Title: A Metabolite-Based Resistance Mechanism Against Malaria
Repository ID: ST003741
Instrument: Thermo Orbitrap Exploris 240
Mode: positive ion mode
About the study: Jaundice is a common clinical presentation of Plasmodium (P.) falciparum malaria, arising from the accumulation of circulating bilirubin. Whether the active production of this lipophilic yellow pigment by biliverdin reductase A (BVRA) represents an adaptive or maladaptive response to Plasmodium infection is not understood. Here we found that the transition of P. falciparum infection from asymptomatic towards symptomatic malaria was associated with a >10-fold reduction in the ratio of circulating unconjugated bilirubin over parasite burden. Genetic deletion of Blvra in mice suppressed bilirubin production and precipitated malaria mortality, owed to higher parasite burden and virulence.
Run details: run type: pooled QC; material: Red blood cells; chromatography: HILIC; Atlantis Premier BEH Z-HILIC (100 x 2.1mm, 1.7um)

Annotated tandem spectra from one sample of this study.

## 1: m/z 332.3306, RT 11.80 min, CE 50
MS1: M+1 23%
58.0650 422 C3H8N+
91.0541 999 C7H7+
240.2682 261 C16H34N+ loss of C7H8
332.3308 725 precursor
Assignment: Ion formula C23H42N+; adduct and structure open. Likely class: Benzene and substituted derivatives.

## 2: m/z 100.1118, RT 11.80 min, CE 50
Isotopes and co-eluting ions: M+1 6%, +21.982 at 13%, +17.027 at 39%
46.0419 101
55.0542 210 C4H7+ loss of C2H7N
83.0853 110 C6H11+ loss of NH3
100.1119 999 precursor
Assignment: Ion formula C6H14N+; adduct and structure open.

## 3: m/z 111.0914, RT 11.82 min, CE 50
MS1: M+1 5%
42.0337 15 C2H4N+ loss of C4H7N
43.0541 8 C3H7+ loss of C3H4N2
70.0651 185 C4H8N+ loss of C2H3N
83.0598 7 C4H7N2+ loss of C2H4
111.0915 999 precursor
Assignment: Ion formula C6H11N2+; adduct and structure open.

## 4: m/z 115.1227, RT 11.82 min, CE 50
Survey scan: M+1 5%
44.0495 71 C2H6N+ loss of C4H9N
55.0541 264 C4H7+ loss of C2H8N2
62.8985 26
70.0652 79 C4H8N+ loss of C2H7N
72.0807 999 C4H10N+ loss of C2H5N
87.0915 38
98.0966 51 C6H12N+ loss of NH3
115.1234 92 precursor
Assignment: C6H15N2+; most likely C6H14N2 as [M+H]+. No structure assigned.
Candidates for C6H14N2 [M+H]+, with the chance of each: 2,4,5-trimethylimidazolidine, CC1NC(C)C(C)N1 (0.05) | 2-methyl-1,3-diazepane, CC1NCCCCN1 (0.04) | N'-ethenylbutane-1,4-diamine, C=CNCCCCN (0.04) | 2-(aziridin-1-yl)-2-methylpropan-1-amine, CC(C)(CN)N1CC1 (0.03) | not listed (0.84)

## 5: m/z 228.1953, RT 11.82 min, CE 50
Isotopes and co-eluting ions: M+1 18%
60.0808 234 C3H10N+
70.0651 999 C4H8N+
76.9820 126
81.0691 122 C6H9+
85.1217 111
95.0856 153 C7H11+
109.1012 115 C8H13+
124.0763 172 C7H10NO+
141.1020 126
150.0691 114
169.0974 206
173.9607 110
Assignment: Ion formula C13H26NO2+; adduct and structure open.

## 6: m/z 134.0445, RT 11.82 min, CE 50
43.0177 101 C2H3O+ loss of C2H5NO3
46.0287 212 CH4NO+ loss of C3H4O3
72.0809 309
74.0237 999 C2H4NO2+ loss of C2H4O2
88.0393 522 C3H6NO2+ loss of CH2O2
Assignment: [M+H]+ of C4H7NO4: Aspartic acid, NC(CC(=O)O)C(=O)O. Likely class: Carboxylic acids and derivatives.
Candidates for C4H7NO4 [M+H]+, with the chance of each: Aspartic acid, NC(CC(=O)O)C(=O)O (0.93) | not listed (0.07)

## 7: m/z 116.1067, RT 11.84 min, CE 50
70.0650 999 C4H8N+ loss of C2H6O
72.0806 235 C4H10N+ loss of C2H4O
73.0841 70
98.0963 114 C6H12N+ loss of H2O
98.9322 51
116.1070 109 precursor
Assignment: Ion formula C6H14NO+; adduct and structure open.

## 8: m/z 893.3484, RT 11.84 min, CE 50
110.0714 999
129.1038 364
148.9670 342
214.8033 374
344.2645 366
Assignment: No confident match or formula.

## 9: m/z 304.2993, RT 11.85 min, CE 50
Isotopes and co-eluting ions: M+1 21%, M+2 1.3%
58.0650 402 C3H8N+
79.9690 28
91.0541 999 C7H7+
107.8787 26
212.2365 237 C14H30N+ loss of C7H8
217.0499 25
304.2995 752 precursor
Assignment: Ion formula C21H38N+; adduct and structure open. Likely class: Benzene and substituted derivatives.

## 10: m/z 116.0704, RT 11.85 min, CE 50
43.0179 56 C2H3O+ loss of C3H7NO
70.0650 999 C4H8N+ pyrrolinium (proline/pyrrolidine immonium)
72.0807 238 C4H10N+ loss of CO2
73.0841 90
98.0964 150
116.0703 272 precursor
Assignment: [M+H]+ of C5H9NO2: Proline, O=C(O)C1CCCN1. Likely class: Carboxylic acids and derivatives.
Candidates for C5H9NO2 [M+H]+, with the chance of each: Proline, O=C(O)C1CCCN1 (0.94) | not listed (0.06)

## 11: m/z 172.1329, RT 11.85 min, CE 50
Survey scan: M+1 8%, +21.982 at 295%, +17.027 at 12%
67.0543 999 C5H7+
71.0803 456
75.9977 384
109.1013 683 C8H13+ loss of CH5NO2
126.1015 457
Assignment: Ion formula C9H18NO2+; adduct and structure open.

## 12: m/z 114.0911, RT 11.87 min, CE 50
43.0178 40 C2H3O+ loss of C4H9N
44.0494 999 C2H6N+ loss of C4H6O
55.0540 41 C4H7+ loss of C2H5NO
64.0753 37
72.0809 179 C4H10N+ loss of C2H2O
86.0601 67 C4H8NO+ loss of C2H4
86.0713 66
114.0918 231 precursor
Assignment: Ion formula C6H12NO+; adduct and structure open.

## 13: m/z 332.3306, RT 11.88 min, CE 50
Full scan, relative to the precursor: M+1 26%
58.0651 381 C3H8N+
91.0541 999 C7H7+
240.2682 252 C16H34N+ loss of C7H8
332.3308 729 precursor
Assignment: Benzyl-dimethyl-tetradecylammonium, CCCCCCCCCCCCCC[N+](C)(C)Cc1ccccc1 or a close isomer (C23H42N, [M]+). Likely class: Benzene and substituted derivatives.
Candidates for C23H42N [M]+, with the chance of each: Benzyl-dimethyl-tetradecylammonium, CCCCCCCCCCCCCC[N+](C)(C)Cc1ccccc1 (0.97) | not listed (0.03)

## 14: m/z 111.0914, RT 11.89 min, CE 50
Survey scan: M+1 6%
42.0338 12 C2H4N+ loss of C4H7N
43.0542 10 C3H7+ loss of C3H4N2
67.1000 7
70.0651 203 C4H8N+ loss of C2H3N
80.1150 7
94.8724 8
111.0916 999 precursor
Assignment: Ion formula C6H11N2+; adduct and structure open.

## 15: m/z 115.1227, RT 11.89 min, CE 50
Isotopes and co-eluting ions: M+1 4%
44.0495 56 C2H6N+ loss of C4H9N
55.0541 242 C4H7+ loss of C2H8N2
70.0653 96 C4H8N+ loss of C2H7N
72.0807 999 C4H10N+ loss of C2H5N
87.0919 43 C4H11N2+ loss of C2H4
98.0961 51 C6H12N+ loss of NH3
110.9144 30
115.1230 80 precursor
Assignment: C6H15N2+; most likely C6H14N2 as [M+H]+. No structure assigned.
Candidates for C6H14N2 [M+H]+, with the chance of each: 2,4,5-trimethylimidazolidine, CC1NC(C)C(C)N1 (0.05) | 2-methyl-1,3-diazepane, CC1NCCCCN1 (0.04) | N'-ethenylbutane-1,4-diamine, C=CNCCCCN (0.04) | 2-(aziridin-1-yl)-2-methylpropan-1-amine, CC(C)(CN)N1CC1 (0.03) | not listed (0.84)

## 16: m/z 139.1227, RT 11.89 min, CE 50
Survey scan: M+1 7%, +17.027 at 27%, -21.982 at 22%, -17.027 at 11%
42.0338 42 C2H4N+ loss of C6H11N
61.9548 31
70.0651 64 C4H8N+ loss of C4H7N
92.1102 116
98.0963 123 C6H12N+ loss of C2H3N
99.9006 32
110.0839 44
111.0915 103 C6H11N2+ loss of C2H4
121.0402 36
139.1228 999 precursor
Assignment: Ion formula C8H15N2+; adduct and structure open.

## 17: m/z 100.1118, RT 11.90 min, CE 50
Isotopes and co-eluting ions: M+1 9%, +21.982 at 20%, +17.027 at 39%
42.0451 63
55.0542 199 C4H7+ loss of C2H7N
69.9829 91
83.0856 93 C6H11+ loss of NH3
100.1120 999 precursor
Assignment: Ion formula C6H14N+; adduct and structure open.

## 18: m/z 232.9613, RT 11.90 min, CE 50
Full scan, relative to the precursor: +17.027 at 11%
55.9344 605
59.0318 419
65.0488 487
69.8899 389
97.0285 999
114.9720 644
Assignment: Not annotated.

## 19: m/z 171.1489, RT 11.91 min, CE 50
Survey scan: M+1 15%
46.0651 999 C2H8N+
55.0543 512 C4H7+
72.0445 931 C3H6NO+ loss of C6H13N
83.0859 313 C6H11+ (piece *C1CCCCC1)
89.0710 596 C3H9N2O+ loss of C6H10
171.1490 486 precursor
Assignment: [M+H]+ of C9H18N2O: 3-Cyclohexyl-1,1-dimethylurea, CN(C)C(=O)NC1CCCCC1. Likely class: Organic carbonic acids and derivatives.
Candidates for C9H18N2O [M+H]+, with the chance of each: 3-Cyclohexyl-1,1-dimethylurea, CN(C)C(=O)NC1CCCCC1 (0.92) | not listed (0.08)

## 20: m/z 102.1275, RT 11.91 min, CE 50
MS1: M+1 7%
46.0650 61 C2H8N+ loss of C4H8
57.0697 41 C4H9+ loss of C2H7N
58.0651 65 C3H8N+ loss of C3H8
72.0809 45 C4H10N+ loss of C2H6
74.0962 131 C4H12N+ loss of C2H4
102.1275 999 precursor
Assignment: Ion formula C6H16N+; adduct and structure open. Likely class: Organonitrogen compounds.
